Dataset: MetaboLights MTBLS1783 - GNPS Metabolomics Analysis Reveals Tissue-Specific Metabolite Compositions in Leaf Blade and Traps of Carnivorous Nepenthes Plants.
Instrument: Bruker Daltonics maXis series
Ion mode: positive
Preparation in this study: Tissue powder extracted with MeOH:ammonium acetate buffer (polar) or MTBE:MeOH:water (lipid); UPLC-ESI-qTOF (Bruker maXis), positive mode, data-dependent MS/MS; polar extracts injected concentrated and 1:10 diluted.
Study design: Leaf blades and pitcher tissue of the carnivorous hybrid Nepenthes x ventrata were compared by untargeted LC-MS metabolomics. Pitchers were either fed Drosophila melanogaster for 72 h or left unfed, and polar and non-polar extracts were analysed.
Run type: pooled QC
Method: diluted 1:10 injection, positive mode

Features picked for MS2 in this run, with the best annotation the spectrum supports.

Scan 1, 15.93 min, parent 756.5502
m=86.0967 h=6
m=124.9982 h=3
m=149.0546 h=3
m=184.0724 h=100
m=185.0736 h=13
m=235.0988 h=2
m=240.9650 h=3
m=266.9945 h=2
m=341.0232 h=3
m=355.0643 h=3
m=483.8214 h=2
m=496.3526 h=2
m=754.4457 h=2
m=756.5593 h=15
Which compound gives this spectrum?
Lipid: PC 34:3 (C42H78NO8P, [M+H]+).
Peaks:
- 756.5593: C42H79NO8P+ (precursor)
- 184.0724: C5H15NO4P+
- 86.0967: C5H12N+

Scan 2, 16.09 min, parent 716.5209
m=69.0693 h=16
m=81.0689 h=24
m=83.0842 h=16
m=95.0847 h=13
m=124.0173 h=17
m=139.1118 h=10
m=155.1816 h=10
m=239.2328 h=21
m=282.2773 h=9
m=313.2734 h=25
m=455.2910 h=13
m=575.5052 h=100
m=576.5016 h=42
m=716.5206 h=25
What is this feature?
Level 3: PE 34:2 | C39H74NO8P | [M+H]+.
Peaks:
- 716.5206: C39H75NO8P+ (precursor)
- 575.5052: C37H67O4+ (loss of C2H8NO4P)
- 455.2910: C25H44O5P+
- 313.2734: C19H37O3+
- 282.2773: C18H36NO+
- 139.1118: C9H15O+
- 95.0847: C7H11+
- 81.0689: C6H9+
- 69.0693: C5H9+

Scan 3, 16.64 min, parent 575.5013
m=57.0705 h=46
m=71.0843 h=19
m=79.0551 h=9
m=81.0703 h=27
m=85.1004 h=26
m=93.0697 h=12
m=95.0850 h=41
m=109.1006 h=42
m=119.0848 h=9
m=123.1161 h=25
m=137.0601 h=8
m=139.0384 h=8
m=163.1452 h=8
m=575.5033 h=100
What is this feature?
Likely formula C37H68O5 ([M+H-H2O]+, ion C37H67O4+). (p = 0.90).
Peaks:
- 575.5033: C37H67O4+ (precursor)
- 139.0384: C7H7O3+
- 137.0601: C8H9O2+
- 123.1161: C9H15+
- 119.0848: C9H11+
- 109.1006: C8H13+
- 95.0850: C7H11+
- 93.0697: C7H9+
- 85.1004: C6H13+
- 81.0703: C6H9+
- 79.0551: C6H7+
- 57.0705: C4H9+

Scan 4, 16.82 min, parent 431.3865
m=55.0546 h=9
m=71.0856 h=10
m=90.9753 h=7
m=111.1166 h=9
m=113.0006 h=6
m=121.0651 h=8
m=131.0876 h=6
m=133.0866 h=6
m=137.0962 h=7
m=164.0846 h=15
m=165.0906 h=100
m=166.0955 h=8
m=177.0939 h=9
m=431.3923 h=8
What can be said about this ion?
Ion formula C29H51O2+; adduct and structure open. (p = 1.00).
Peaks:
- 431.3923: C29H51O2+ (precursor)
- 165.0906: C10H13O2+
- 137.0962: C9H13O+
- 121.0651: C8H9O+
- 111.1166: C8H15+
- 71.0856: C5H11+
- 55.0546: C4H7+

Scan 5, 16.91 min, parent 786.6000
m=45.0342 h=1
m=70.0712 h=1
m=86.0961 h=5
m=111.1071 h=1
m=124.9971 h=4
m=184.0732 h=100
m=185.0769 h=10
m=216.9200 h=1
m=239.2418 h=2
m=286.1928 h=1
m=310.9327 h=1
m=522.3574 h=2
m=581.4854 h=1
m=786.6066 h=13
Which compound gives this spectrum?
Level 3: PC 36:2 | C44H84NO8P | [M+H]+.
Peaks:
- 786.6066: C44H85NO8P+ (precursor)
- 184.0732: C5H15NO4P+
- 86.0961: C5H12N+

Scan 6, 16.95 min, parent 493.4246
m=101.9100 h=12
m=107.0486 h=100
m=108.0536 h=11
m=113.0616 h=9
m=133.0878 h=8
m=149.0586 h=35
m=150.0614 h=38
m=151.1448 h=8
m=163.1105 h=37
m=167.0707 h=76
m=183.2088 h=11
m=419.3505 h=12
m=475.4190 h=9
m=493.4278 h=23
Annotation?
Ion formula C31H57O4+; adduct and structure open. Another ion of the same compound would help confirm this. (p = 0.97).
Peaks:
- 493.4278: C31H57O4+ (precursor)
- 419.3505: C27H47O3+ (loss of C4H10O)
- 167.0707: C9H11O3+
- 163.1105: C11H15O+
- 149.0586: C9H9O2+
- 107.0486: C7H7O+

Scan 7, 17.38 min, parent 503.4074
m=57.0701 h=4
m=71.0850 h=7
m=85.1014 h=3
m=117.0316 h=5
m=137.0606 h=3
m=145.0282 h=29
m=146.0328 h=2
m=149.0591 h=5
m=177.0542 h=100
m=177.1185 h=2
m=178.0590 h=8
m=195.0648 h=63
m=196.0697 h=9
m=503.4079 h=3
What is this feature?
Ion formula C32H55O4+; adduct and structure open. (p = 0.96).
Peaks:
- 503.4079: C32H55O4+ (precursor)
- 195.0648: C10H11O4+
- 177.0542: C10H9O3+
- 149.0591: C9H9O2+
- 145.0282: C9H5O2+
- 71.0850: C5H11+

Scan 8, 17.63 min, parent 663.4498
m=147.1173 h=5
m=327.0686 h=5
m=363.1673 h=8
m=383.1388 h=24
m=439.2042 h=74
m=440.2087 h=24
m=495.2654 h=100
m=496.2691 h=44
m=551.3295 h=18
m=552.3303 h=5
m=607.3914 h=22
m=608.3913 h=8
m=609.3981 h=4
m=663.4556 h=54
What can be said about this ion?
Ion formula C42H64O4P+; adduct and structure open. Class: Organic phosphoric acids and derivatives. (p = 0.95).
Peaks:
- 663.4556: C42H64O4P+ (precursor)
- 607.3914: C38H56O4P+ (loss of C4H8)
- 551.3295: C34H48O4P+ (loss of C8H16)
- 495.2654: C30H40O4P+ (loss of C12H24)
- 439.2042: C26H32O4P+
- 383.1388: C22H24O4P+
- 147.1173: C11H15+

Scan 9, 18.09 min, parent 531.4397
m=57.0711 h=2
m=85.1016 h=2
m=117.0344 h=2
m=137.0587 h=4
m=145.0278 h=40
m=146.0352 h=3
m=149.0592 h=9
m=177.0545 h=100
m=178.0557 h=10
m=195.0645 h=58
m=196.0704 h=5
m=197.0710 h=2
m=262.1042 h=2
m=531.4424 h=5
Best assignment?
Ion formula C34H59O4+; adduct and structure open. (p = 0.99).
Peaks:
- 531.4424: C34H59O4+ (precursor)
- 195.0645: C10H11O4+
- 177.0545: C10H9O3+
- 149.0592: C9H9O2+
- 145.0278: C9H5O2+

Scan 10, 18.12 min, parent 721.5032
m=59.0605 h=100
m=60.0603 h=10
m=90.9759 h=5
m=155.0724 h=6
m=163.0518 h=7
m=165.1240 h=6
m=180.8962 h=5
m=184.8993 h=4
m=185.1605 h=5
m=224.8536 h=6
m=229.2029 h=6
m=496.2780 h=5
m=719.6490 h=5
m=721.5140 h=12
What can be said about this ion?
No annotation.

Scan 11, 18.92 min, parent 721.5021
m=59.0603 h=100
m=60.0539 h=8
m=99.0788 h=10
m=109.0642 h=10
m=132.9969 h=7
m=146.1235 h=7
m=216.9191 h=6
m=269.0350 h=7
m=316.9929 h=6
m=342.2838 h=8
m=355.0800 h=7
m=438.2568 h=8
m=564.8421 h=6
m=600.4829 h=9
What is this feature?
Unassigned.

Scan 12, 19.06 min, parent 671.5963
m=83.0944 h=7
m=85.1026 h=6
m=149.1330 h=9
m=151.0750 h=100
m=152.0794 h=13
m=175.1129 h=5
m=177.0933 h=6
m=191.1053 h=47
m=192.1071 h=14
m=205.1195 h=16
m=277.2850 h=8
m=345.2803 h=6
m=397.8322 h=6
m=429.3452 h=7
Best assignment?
Unknown.

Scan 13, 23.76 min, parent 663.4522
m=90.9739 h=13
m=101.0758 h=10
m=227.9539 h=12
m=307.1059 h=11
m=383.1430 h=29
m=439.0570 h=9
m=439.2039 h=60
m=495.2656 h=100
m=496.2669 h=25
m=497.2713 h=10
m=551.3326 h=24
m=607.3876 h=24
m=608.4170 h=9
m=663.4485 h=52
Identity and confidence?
Ion formula C42H64O4P+; adduct and structure open. (p = 1.00).
Structure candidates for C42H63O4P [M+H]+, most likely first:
- Tris(2,4-di-tert-butylphenyl)phosphate, CC(C)(C)c1ccc(OP(=O)(Oc2ccc(C(C)(C)C)cc2C(C)(C)C)Oc2ccc(C(C)(C)C)cc2C(C)(C)C)c(C(C)(C)C)c1, p=0.20
- tris(2,5-ditert-butylphenyl) phosphate, CC(C)(C)c1ccc(C(C)(C)C)c(OP(=O)(Oc2cc(C(C)(C)C)ccc2C(C)(C)C)Oc2cc(C(C)(C)C)ccc2C(C)(C)C)c1, p=0.03
- something else, p=0.77
Peaks:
- 663.4485: C42H64O4P+ (precursor)
- 607.3876: C38H56O4P+ (loss of C4H8)
- 495.2656: C30H40O4P+ (loss of C12H24)
- 439.2039: C26H32O4P+

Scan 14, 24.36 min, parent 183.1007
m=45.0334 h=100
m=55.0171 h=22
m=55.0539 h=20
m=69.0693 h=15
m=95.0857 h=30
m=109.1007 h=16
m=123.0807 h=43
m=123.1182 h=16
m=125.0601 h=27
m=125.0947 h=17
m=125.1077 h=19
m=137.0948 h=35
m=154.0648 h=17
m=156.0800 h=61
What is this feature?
Ion formula C10H15O3+; adduct and structure open. (p = 0.98).
Peaks:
- 137.0948: C9H13O+ (loss of CH2O2)
- 125.0601: C7H9O2+ (loss of C3H6O)
- 123.0807: C8H11O+ (loss of C2H4O2)
- 109.1007: C8H13+ (loss of C2H2O3)
- 95.0857: C7H11+ (loss of C3H4O3)
- 69.0693: C5H9+ (loss of C5H6O3)
- 55.0539: C4H7+ (loss of C6H8O3)
- 55.0171: C3H3O+ (loss of C7H12O2)
- 45.0334: C2H5O+ (loss of C8H10O2)

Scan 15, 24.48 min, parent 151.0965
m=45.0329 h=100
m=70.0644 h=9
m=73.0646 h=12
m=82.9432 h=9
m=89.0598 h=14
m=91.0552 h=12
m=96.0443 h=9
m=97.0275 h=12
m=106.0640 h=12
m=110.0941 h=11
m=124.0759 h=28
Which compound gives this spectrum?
Likely formula C6H14O4 ([M+H]+, ion C6H15O4+). (p = 0.98).
Structure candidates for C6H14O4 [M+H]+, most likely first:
- Triethylene glycol, OCCOCCOCCO, p=0.49
- something else, p=0.51
Peaks:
- 89.0598: C4H9O2+ (loss of C2H6O2)
- 73.0646: C4H9O+ (loss of C2H6O3)
- 45.0329: C2H5O+ (loss of C4H10O3)
